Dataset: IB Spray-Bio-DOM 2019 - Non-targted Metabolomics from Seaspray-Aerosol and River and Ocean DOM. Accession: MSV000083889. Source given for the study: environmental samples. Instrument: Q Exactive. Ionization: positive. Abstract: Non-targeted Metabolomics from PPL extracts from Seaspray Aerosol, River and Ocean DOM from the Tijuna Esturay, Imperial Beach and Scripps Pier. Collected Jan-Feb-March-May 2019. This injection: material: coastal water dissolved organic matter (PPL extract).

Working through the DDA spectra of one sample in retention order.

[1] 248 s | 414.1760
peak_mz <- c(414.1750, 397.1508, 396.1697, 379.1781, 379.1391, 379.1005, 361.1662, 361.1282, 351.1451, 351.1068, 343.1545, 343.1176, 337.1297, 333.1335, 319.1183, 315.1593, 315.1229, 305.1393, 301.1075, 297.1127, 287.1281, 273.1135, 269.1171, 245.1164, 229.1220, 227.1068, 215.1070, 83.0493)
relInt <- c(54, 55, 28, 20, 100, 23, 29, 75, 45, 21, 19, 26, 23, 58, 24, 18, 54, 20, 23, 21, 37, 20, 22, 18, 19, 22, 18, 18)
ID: Ion C19H28NO9+, likely [M+NH4]+ of C19H24O9; structure open. Confidence 0.95.

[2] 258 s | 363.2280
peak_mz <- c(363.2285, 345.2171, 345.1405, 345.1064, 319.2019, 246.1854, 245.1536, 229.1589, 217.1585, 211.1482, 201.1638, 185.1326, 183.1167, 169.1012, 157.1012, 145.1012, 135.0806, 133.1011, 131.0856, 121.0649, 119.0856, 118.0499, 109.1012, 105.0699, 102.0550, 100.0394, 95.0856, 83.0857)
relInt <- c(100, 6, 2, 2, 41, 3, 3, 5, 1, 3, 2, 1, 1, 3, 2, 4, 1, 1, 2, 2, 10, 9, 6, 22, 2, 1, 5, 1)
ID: Ion formula C20H31N2O4+; adduct and structure open. Confidence 0.92.

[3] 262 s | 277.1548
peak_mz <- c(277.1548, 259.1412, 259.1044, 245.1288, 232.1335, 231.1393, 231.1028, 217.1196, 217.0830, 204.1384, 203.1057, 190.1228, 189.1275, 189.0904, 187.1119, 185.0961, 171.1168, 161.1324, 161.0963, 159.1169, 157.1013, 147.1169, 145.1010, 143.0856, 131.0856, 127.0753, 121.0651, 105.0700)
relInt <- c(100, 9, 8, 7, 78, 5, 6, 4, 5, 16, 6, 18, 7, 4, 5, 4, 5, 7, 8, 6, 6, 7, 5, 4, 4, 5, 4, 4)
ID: Ion formula C15H21N2O3+; adduct and structure open. Confidence 0.98.

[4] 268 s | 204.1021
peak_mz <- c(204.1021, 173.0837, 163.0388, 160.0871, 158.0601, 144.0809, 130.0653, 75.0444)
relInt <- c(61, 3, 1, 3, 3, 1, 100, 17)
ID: Ion formula C12H14NO2+; adduct and structure open. Confidence 0.99.

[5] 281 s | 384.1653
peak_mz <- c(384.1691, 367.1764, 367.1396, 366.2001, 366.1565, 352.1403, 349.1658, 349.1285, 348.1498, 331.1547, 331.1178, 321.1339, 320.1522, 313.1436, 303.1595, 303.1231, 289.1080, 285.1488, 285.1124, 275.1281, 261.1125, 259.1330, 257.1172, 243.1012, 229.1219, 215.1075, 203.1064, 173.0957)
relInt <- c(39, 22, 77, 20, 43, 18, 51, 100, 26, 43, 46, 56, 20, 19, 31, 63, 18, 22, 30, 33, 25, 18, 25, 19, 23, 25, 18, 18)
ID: Ion C18H26NO8+, likely [M+NH4]+ of C18H22O8; structure open. Confidence 0.95.

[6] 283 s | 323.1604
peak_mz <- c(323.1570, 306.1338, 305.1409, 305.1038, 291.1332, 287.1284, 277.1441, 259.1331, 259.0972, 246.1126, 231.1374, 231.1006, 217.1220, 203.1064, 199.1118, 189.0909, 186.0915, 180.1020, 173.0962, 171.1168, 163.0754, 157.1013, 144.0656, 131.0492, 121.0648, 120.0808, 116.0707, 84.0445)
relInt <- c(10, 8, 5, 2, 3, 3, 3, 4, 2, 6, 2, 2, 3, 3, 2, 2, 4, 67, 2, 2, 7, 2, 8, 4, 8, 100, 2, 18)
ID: Ion C16H23N2O5+, likely [M+H]+ of C16H22N2O5; structure open. Confidence 0.98.
Chance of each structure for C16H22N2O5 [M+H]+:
- COC(=O)C(N)CCC(=O)NC(Cc1ccccc1)C(=O)OC (in silico), p=0.19
- other, p=0.81

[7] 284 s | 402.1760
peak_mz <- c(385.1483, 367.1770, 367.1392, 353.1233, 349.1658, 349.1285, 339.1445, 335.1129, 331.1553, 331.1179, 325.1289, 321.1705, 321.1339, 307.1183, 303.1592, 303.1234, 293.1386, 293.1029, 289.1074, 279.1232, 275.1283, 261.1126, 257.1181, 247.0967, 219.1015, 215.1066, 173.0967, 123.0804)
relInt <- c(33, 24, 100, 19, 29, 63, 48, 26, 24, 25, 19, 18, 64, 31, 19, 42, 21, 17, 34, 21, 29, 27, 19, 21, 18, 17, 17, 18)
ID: Ion C18H28NO9+, likely [M+NH4]+ of C18H24O9; structure open. Confidence 0.95.

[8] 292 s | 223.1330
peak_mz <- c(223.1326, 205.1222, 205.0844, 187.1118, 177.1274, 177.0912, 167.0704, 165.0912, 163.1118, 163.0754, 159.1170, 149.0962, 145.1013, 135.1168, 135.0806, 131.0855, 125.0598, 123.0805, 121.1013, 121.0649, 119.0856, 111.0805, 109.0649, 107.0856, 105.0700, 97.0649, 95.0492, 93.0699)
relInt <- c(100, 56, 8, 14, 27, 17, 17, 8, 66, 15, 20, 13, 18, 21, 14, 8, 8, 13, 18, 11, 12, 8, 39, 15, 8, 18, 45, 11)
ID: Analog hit: 2-(6-hydroxy-6-methyloctyl)-2H-furan-5-one | CCC(C)(O)CCCCCC1C=CC(=O)O1 | [M+H-H2O]+ | delta +13.9793 | +O -H2. (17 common, 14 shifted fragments) That gives C13H19O3+. The link is tentative.

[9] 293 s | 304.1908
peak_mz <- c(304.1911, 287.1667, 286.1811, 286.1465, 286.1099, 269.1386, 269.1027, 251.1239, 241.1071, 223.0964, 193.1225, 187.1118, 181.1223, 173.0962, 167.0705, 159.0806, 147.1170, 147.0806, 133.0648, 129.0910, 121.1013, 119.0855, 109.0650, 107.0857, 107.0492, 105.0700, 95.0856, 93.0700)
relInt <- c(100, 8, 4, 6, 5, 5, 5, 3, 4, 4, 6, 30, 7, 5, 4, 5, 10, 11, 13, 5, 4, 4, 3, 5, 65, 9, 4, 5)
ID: Ion formula C18H26NO3+; adduct and structure open. Confidence 0.99.

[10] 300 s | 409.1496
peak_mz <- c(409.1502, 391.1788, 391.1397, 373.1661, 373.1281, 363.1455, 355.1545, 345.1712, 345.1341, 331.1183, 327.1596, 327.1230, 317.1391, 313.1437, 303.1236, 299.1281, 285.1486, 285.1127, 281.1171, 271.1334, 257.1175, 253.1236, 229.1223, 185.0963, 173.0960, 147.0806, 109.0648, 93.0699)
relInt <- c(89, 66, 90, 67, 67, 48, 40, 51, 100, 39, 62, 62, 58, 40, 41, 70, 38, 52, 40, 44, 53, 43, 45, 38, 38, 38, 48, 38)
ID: Ion C20H25O9+, likely [M+H]+ of C20H24O9; structure open. Confidence 0.93.
Chance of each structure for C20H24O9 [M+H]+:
- Eurycomanone, C=C1C(O)C2(O)OCC34C(CC5C(C)=CC(=O)C(O)C5(C)C23)OC(=O)C(O)C14O, p=0.19
- CC1C(=O)OC2C(O)C34C5CC(C(C)(C)C)C36CC(=O)OC6OC4(C(=O)O5)C12O, p=0.10
- CC1=CC(=O)C(O)C2(C)C1CC1OC(=O)C(O)C3(O)C(C)C4(O)C(=O)OCC13C42, p=0.05
- other, p=0.66

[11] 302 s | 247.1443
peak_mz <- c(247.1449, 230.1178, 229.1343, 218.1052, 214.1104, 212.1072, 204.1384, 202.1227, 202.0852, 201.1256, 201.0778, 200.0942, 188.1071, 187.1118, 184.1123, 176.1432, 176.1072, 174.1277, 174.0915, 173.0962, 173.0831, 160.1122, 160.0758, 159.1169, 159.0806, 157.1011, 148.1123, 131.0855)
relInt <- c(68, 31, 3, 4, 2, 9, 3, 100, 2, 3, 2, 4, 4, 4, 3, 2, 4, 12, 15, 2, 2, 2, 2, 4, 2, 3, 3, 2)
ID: Ion formula C14H19N2O2+; adduct and structure open. Confidence 1.00.

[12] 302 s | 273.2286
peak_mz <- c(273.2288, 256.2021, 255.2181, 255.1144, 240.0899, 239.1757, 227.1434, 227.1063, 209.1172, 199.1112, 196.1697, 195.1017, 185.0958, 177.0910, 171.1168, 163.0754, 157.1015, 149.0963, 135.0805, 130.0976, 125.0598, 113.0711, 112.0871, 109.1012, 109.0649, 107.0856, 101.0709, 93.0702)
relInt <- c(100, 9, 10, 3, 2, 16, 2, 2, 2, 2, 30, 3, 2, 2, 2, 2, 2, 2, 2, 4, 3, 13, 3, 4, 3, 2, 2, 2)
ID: Ion formula C13H29N4O2+; adduct and structure open. Confidence 0.91.

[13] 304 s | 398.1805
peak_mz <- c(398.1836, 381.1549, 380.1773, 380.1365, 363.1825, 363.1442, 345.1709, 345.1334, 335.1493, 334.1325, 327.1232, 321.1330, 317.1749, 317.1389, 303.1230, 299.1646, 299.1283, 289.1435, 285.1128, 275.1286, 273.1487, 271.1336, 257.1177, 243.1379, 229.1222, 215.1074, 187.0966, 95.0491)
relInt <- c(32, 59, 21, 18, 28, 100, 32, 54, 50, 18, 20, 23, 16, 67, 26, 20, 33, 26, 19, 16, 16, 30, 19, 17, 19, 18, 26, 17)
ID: Ion C19H28NO8+, likely [M+NH4]+ of C19H24O8; structure open. Confidence 0.95.

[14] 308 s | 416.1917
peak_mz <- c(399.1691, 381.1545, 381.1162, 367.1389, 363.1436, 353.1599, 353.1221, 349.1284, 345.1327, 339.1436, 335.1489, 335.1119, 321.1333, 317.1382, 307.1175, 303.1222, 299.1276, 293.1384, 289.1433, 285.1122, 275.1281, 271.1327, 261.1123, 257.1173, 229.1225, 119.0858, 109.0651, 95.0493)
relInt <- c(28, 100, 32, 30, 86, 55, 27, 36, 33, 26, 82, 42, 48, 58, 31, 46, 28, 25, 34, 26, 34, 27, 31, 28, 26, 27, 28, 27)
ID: Ion formula C19H30NO9+; adduct and structure open. Confidence 0.99.

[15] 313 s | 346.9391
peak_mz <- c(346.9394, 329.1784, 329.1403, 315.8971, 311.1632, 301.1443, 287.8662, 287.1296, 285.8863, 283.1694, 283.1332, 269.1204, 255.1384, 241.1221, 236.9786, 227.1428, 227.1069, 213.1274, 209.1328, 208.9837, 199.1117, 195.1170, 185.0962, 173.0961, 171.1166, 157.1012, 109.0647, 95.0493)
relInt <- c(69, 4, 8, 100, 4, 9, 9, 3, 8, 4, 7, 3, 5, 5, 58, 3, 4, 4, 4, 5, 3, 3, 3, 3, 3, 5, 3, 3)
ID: Ion C11H13Br2N2O+, likely [M+H]+ of C11H12Br2N2O; structure open. Class: Indoles and derivatives. Confidence 0.99.

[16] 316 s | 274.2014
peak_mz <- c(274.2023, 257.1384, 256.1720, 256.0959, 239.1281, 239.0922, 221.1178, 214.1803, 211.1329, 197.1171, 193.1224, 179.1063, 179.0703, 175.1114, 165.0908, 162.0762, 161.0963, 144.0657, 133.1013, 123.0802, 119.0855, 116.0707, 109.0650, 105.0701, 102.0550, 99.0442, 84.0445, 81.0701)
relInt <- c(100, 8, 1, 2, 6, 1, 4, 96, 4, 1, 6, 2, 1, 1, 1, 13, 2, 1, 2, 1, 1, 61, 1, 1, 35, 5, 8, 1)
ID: Ion C14H28NO4+, likely [M+H]+ of C14H27NO4; structure open. Class: Carboxylic acids and derivatives. Confidence 0.96.
Chance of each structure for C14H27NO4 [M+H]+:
- 3-[2-carboxyethyl(octyl)amino]propanoic acid, CCCCCCCCN(CCC(=O)O)CCC(=O)O, p=0.36
- 3-[2-carboxyethyl(2-ethylhexyl)amino]propanoic acid, CCCCC(CC)CN(CCC(=O)O)CCC(=O)O, p=0.18
- other, p=0.46

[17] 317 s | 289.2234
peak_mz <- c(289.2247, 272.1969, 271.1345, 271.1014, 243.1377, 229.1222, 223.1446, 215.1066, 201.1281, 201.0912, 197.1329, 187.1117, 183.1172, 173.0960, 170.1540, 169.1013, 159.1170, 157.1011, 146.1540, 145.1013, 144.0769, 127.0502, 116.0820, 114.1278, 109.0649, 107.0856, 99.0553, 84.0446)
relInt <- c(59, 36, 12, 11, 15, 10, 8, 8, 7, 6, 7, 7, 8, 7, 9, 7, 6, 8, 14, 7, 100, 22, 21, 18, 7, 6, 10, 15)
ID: Tentative composition C13H29N4O3+. Confidence 0.52.

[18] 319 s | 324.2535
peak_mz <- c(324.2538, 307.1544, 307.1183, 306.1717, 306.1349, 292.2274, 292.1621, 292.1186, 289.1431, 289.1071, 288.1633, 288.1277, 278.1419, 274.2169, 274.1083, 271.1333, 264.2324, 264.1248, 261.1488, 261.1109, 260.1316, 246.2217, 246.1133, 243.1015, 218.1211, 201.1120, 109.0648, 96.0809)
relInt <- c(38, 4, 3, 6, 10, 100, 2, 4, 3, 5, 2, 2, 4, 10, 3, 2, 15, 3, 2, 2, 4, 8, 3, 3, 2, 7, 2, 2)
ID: Ion formula C19H34NO3+; adduct and structure open. Confidence 0.99.

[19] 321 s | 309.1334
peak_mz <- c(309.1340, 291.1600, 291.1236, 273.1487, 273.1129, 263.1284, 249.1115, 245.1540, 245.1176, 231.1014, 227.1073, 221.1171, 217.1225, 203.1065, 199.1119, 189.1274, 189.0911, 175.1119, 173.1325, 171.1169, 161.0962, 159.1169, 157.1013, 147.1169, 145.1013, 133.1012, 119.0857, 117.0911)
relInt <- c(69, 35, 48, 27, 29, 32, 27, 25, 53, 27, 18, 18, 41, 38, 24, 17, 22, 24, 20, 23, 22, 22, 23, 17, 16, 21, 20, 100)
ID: Ion C16H21O6+, likely [M+H]+ of C16H20O6; structure open. Confidence 0.92.

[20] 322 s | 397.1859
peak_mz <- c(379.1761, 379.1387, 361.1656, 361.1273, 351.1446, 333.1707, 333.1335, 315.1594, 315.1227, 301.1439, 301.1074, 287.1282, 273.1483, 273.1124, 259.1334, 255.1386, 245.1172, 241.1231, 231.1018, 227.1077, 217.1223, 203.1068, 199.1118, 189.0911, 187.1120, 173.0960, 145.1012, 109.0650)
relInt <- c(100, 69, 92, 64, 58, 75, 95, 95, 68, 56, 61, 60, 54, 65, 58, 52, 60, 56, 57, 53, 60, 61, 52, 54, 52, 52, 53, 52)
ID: Ion C20H29O8+, likely [M+H]+ of C20H28O8; structure open. Confidence 0.94.

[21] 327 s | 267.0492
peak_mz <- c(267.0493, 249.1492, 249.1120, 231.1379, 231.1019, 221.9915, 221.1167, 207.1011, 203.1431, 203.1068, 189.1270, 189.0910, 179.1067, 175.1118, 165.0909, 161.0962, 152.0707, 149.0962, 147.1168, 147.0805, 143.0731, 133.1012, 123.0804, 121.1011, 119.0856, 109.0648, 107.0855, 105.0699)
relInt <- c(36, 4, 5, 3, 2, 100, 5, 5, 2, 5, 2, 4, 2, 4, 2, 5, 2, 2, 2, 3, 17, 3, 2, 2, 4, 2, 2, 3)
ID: Ion C12H16BrN2+, likely [M+H]+ of C12H15BrN2; structure open. Class: Indoles and derivatives. Confidence 0.97.

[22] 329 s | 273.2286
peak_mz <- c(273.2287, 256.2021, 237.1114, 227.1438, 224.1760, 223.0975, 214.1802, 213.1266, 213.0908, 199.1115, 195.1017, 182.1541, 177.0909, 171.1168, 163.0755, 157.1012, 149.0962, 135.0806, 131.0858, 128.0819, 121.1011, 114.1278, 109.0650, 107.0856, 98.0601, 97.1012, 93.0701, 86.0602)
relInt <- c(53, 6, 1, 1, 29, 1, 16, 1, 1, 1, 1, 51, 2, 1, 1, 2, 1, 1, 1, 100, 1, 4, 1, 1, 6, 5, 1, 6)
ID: Ion C13H29N4O2+, likely [M+H]+ of C13H28N4O2; structure open. Confidence 0.93.
Chance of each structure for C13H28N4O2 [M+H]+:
- 3-carbamimidamido-N-(2-methoxyheptyl)-2-methylpropanamide, CCCCCC(CNC(=O)C(C)CNC(=N)N)OC, p=0.21
- CCCCCC(CNC(=O)C(C)CNC=NN)OC, p=0.17
- other, p=0.62
